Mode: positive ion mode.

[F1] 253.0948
137.0488: 1000 / 162.0580: 115 / 234.9531: 100 / 120.0845: 80 / 138.0503: 61 / 118.0700: 60
136.0663: 58 / 144.0483: 55 / 150.0570: 54 C8H8NO2+ / 163.0545: 53 / 238.0054: 50 / 119.0397: 50
149.0732: 47 C8H9N2O+ / 110.0388: 45
Call: Ion C10H13N4O4+, likely [M+H]+ of C10H12N4O4; structure open. Class: Purine nucleosides. Retention time: 60 s.
Possible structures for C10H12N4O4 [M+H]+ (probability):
Deoxyinosine, O=c1[nH]cnc2c1ncn2C1CC(O)C(CO)O1 (23%)
O=c1[nH]cnc2c1ncn2C1OC(CO)CC1O (7%)
O=c1[nH]cnc2c1ncn2C1COC(CO)C1O (5%)
none of these (65%)

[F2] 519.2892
211.1458: 1000 C11H19N2O2+ / 120.0842: 600 / 263.1407: 584 C14H19N2O3+ / 116.0739: 530 / 239.1415: 455 C12H19N2O3+ / 229.1566: 355 C11H21N2O3+
257.1516: 224 C12H21N2O4+ / 86.1005: 193 / 206.1200: 187 C12H16NO2+ / 212.1495: 137 / 264.1453: 130 / 425.2458: 109
183.1514: 85 C10H19N2O+ / 240.1435: 73
Call: Ion C26H39N4O7+, likely [M+H]+ of C26H38N4O7; structure open. Class: Carboxylic acids and derivatives. Retention time: 222 s.

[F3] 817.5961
355.2644: 1000 C24H35O2+ / 373.2749: 623 C24H37O3+ / 356.2677: 278 / 374.2783: 178 / 337.2534: 113 C24H33O+ / 159.1199: 52
357.2707: 35 / 391.2851: 34 / 338.2571: 30 / 161.1353: 25 / 313.2180: 25 / 343.2646: 23
375.2816: 22 / 319.2434: 22
Call: Composition C48H81O10+; not identified further. Class: Steroids and steroid derivatives. Retention time: 306 s.
Possible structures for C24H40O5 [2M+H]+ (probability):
cholic acid, CC(CCC(=O)O)C1CCC2C3C(O)CC4CC(O)CCC4(C)C3CC(O)C12C (30%)
none of these (70%)

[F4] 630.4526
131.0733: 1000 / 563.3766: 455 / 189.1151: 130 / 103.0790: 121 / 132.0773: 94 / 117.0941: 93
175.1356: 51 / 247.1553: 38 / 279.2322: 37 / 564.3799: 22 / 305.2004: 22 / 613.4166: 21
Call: Composition C30H64NO12+; not identified further. Retention time: 351 s.

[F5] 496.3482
184.0759: 1000 / 104.1107: 260 / 125.0031: 73 / 185.0789: 62 / 86.1010: 55 / 313.2752: 51 C19H37O3+
478.3308: 46 C24H49NO6P+ (loss of H2O) / 258.1125: 28
Call: Composition C24H51NO7P+; not identified further. Class: Glycerophospholipids. Retention time: 403 s.

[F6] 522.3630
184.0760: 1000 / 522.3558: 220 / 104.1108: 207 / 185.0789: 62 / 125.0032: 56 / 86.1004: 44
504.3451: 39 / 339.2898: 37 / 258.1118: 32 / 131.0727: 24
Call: Composition C26H53NO7P+; not identified further. Class: Glycerophospholipids. Retention time: 412 s.

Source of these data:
Organism: Mus musculus
Mass spectrometer: impact
Study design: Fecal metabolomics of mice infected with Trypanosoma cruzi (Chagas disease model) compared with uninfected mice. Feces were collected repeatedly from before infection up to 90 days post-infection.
Extract: 50% methanol
Health: healthy
Infection phase: post
Latitude and longitude as deposited: 32.84 N, 117.26 W
Treatment: uninfected control
Method: LC-MS C18 positive ESI, maXis Impact
Material: feces
Time: day 17 post-infection
MassIVE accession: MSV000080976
